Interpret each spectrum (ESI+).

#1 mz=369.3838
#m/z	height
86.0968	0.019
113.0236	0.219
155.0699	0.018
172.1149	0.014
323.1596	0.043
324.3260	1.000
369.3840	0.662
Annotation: C23H49N2O+; most likely C23H48N2O as [M+H]+. No structure assigned. Estimated probability 0.94. Eluted at 392 s.
Peak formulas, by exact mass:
- 324.3260: C21H42NO+ (loss of C2H7N)
- 369.3840: C23H49N2O+ (precursor)
Ranked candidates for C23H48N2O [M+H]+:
- Stearamidopropyl dimethylamine, CCCCCCCCCCCCCCCCCC(=O)NCCCN(C)C (49%)
- N-[3-(dimethylamino)propyl]-16-methylheptadecanamide, CC(C)CCCCCCCCCCCCCCC(=O)NCCCN(C)C (27%)
- N-[1-(dimethylamino)propan-2-yl]octadecanamide, CCCCCCCCCCCCCCCCCC(=O)NC(C)CN(C)C (4%)
- something else (20%)

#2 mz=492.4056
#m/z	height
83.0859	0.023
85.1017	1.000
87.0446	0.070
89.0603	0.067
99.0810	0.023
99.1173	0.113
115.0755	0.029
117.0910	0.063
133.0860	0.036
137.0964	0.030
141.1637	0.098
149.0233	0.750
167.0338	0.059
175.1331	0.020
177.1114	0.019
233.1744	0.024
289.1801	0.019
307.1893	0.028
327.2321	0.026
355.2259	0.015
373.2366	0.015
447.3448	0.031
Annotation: C30H54NO4+; most likely C30H50O4 as [M+NH4]+. No structure assigned. Likely class: Benzene and substituted derivatives. Estimated probability 0.93. Eluted at 415 s.
Peak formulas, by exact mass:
- 85.1017: C6H13+
- 87.0446: C4H7O2+
- 99.1173: C7H15+
- 117.0910: C6H13O2+
- 141.1637: C10H21+
- 149.0233: C8H5O3+
- 167.0338: C8H7O4+
Ranked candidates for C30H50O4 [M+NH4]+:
- Diundecyl phthalate, CCCCCCCCCCCOC(=O)c1ccccc1C(=O)OCCCCCCCCCCC (4%)
- bis(9-methyldecyl) benzene-1,4-dicarboxylate, CC(C)CCCCCCCCOC(=O)c1ccc(C(=O)OCCCCCCCCC(C)C)cc1 (3%)
- CCCCCCCCCCCCOC(=O)c1ccc(C(=O)OCCCCCCCCCC)cc1 (in silico) (3%)
- something else (90%)

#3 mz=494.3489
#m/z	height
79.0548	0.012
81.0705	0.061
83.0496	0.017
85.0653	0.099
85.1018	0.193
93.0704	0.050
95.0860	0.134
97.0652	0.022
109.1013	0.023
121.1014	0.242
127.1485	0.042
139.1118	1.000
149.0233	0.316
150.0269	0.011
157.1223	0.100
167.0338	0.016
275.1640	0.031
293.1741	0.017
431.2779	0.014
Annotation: The ion is C28H48NO6+. Estimated probability 0.98. Eluted at 417 s.
Peak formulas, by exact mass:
- 81.0705: C6H9+
- 85.0653: C5H9O+
- 85.1018: C6H13+
- 93.0704: C7H9+
- 95.0860: C7H11+
- 121.1014: C9H13+
- 127.1485: C9H19+
- 139.1118: C9H15O+
- 149.0233: C8H5O3+
- 157.1223: C9H17O2+

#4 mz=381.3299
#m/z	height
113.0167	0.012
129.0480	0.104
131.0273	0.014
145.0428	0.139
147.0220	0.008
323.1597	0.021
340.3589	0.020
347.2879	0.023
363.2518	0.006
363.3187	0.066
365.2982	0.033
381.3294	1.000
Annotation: Unassigned. Eluted at 392 s.

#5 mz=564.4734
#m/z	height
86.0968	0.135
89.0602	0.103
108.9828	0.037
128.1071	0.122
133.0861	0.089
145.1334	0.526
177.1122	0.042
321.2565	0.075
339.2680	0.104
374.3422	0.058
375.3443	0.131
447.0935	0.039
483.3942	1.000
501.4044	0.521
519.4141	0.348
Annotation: C33H62N3O4+; most likely C33H58N2O4 as [M+NH4]+. No structure assigned. Estimated probability 0.91. Eluted at 374 s.
Peak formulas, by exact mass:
- 86.0968: C5H12N+
- 128.1071: C7H14NO+
- 145.1334: C7H17N2O+
- 374.3422: C25H44NO+
- 483.3942: C31H51N2O2+ (loss of C2H11NO2)
- 501.4044: C31H53N2O3+ (loss of C2H9NO)
Ranked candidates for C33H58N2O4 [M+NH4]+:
- CCCC(=O)NCCCCCNC(=O)CCC(C)C1CCC2C3CCC4CC(O)CCC4(C)C3CC(O)C12C (in silico) (15%)
- something else (85%)

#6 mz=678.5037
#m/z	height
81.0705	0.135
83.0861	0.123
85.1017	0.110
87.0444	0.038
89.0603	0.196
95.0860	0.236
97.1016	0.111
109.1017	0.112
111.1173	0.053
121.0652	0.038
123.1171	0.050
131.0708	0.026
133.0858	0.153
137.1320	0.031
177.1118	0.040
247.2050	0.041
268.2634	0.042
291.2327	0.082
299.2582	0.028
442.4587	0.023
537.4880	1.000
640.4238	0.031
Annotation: The ion is C36H73NO8P+. Likely class: Glycerophospholipids. Estimated probability 1.00. Eluted at 407 s.
Peak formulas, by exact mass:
- 81.0705: C6H9+
- 83.0861: C6H11+
- 85.1017: C6H13+
- 95.0860: C7H11+
- 97.1016: C7H13+
- 109.1017: C8H13+
- 111.1173: C8H15+
- 123.1171: C9H15+
- 268.2634: C17H34NO+
- 291.2327: C19H31O2+
- 537.4880: C34H65O4+

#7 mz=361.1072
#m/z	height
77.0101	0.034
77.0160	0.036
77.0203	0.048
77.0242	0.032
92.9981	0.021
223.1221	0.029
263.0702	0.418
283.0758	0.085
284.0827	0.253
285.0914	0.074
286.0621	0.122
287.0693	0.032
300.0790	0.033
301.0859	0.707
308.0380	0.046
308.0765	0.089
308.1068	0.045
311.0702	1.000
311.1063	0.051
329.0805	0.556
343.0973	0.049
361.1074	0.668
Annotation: The ion is C22H17O5+. Estimated probability 1.00. Eluted at 371 s.
Peak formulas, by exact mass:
- 263.0702: C17H11O3+ (loss of C5H6O2)
- 283.0758: C20H11O2+ (loss of C2H6O3)
- 284.0827: C20H12O2+•
- 285.0914: C20H13O2+ (loss of C2H4O3)
- 286.0621: C19H10O3+•
- 301.0859: C20H13O3+ (loss of C2H4O2)
- 311.0702: C21H11O3+ (loss of CH6O2)
- 329.0805: C21H13O4+ (loss of CH4O)
- 343.0973: C22H15O4+ (loss of H2O)
- 361.1074: C22H17O5+ (precursor)

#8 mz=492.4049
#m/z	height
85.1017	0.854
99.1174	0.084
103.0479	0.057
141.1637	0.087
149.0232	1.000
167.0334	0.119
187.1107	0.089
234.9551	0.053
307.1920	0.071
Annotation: C30H54NO4+; most likely C30H50O4 as [M+NH4]+. No structure assigned. Likely class: Benzene and substituted derivatives. Estimated probability 0.94. Eluted at 397 s.
Peak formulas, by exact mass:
- 85.1017: C6H13+
- 99.1174: C7H15+
- 141.1637: C10H21+
- 149.0232: C8H5O3+
- 167.0334: C8H7O4+
- 307.1920: C18H27O4+
Ranked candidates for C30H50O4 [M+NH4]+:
- Diundecyl phthalate, CCCCCCCCCCCOC(=O)c1ccccc1C(=O)OCCCCCCCCCCC (4%)
- bis(9-methyldecyl) benzene-1,4-dicarboxylate, CC(C)CCCCCCCCOC(=O)c1ccc(C(=O)OCCCCCCCCC(C)C)cc1 (3%)
- CCCCCCCCCCCCOC(=O)c1ccc(C(=O)OCCCCCCCCCC)cc1 (in silico) (3%)
- something else (90%)

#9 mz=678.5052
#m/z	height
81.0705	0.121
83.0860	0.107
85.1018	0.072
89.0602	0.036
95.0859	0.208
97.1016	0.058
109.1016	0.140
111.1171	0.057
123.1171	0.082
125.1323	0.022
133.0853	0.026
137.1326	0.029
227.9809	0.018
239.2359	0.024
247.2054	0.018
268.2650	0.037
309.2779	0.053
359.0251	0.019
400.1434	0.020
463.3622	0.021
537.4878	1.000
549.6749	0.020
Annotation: PE 31:0, C36H72NO8P, [M+H]+; phosphatidylethanolamine by its class-specific fragments. Only the total of carbons and double bonds is known. Eluted at 413 s.
Peak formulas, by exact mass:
- 81.0705: C6H9+
- 83.0860: C6H11+
- 85.1018: C6H13+
- 95.0859: C7H11+
- 97.1016: C7H13+
- 109.1016: C8H13+
- 111.1171: C8H15+
- 123.1171: C9H15+
- 537.4878: C34H65O4+

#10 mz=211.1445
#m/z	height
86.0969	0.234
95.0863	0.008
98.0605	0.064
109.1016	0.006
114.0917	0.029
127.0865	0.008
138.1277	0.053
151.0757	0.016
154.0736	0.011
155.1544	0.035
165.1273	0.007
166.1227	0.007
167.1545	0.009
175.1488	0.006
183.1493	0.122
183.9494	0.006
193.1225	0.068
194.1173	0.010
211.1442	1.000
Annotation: The ion is C11H19N2O2+. Likely class: Carboxylic acids and derivatives. Estimated probability 0.92. Eluted at 385 s.
Peak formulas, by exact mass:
- 86.0969: C5H12N+
- 98.0605: C5H8NO+
- 114.0917: C6H12NO+ (loss of C5H7NO)
- 138.1277: C9H16N+ (loss of C2H3NO2)
- 151.0757: C9H11O2+ (loss of C2H8N2)
- 155.1544: C9H19N2+ (loss of C2O2)
- 183.1493: C10H19N2O+ (loss of CO)
- 194.1173: C11H16NO2+ (loss of NH3)
- 211.1442: C11H19N2O2+ (precursor)

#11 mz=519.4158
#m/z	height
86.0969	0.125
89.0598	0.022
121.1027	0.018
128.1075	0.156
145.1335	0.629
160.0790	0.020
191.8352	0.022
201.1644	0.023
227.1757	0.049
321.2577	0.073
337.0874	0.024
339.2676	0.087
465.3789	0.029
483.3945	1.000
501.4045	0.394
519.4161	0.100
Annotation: Level 3: related to the [M+H]+ ion of a known compound, CC(CCC(=O)N1CCNCC1)C1CCC2C3CCC4CC(O)CCC4(C)C3CC(O)C12C, with +C3H6O (+58.0419 Da). Likely C31H54N2O4, observed as [M+H]+. Treat the relationship as a lead only. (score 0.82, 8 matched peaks) May be an in-source fragment of scan 5. Eluted at 373 s.
Peak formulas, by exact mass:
- 145.1335: C7H17N2O+
- 201.1644: C15H21+
- 227.1757: C12H23N2O2+
- 483.3945: C31H51N2O2+ (loss of 2 H2O)
- 501.4045: C31H53N2O3+ (loss of H2O)
- 519.4161: C31H55N2O4+ (precursor)

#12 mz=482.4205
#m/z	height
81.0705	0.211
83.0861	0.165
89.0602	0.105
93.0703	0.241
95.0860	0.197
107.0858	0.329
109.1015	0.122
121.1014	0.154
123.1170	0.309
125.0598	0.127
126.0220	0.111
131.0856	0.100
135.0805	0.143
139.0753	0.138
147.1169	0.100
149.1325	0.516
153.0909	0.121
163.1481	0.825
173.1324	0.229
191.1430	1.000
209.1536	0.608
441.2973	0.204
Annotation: The ion is C29H56NO4+. Estimated probability 0.92. Eluted at 416 s.
Peak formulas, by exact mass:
- 81.0705: C6H9+
- 83.0861: C6H11+
- 93.0703: C7H9+
- 95.0860: C7H11+
- 107.0858: C8H11+
- 109.1015: C8H13+
- 121.1014: C9H13+
- 123.1170: C9H15+
- 125.0598: C7H9O2+
- 131.0856: C10H11+
- 135.0805: C9H11O+
- 139.0753: C8H11O2+
- 147.1169: C11H15+
- 149.1325: C11H17+
- 153.0909: C9H13O2+
- 163.1481: C12H19+
- 173.1324: C13H17+
- 191.1430: C13H19O+
- 209.1536: C13H21O2+

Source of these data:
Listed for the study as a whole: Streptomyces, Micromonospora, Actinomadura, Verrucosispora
Instrument: Q Exactive
This injection: strain: PTE-050; method: Q Exactive, C18, positive mode; extract: ethyl acetate; medium: medium A1; time: 7 days; material: bacterial culture crude extract
Project: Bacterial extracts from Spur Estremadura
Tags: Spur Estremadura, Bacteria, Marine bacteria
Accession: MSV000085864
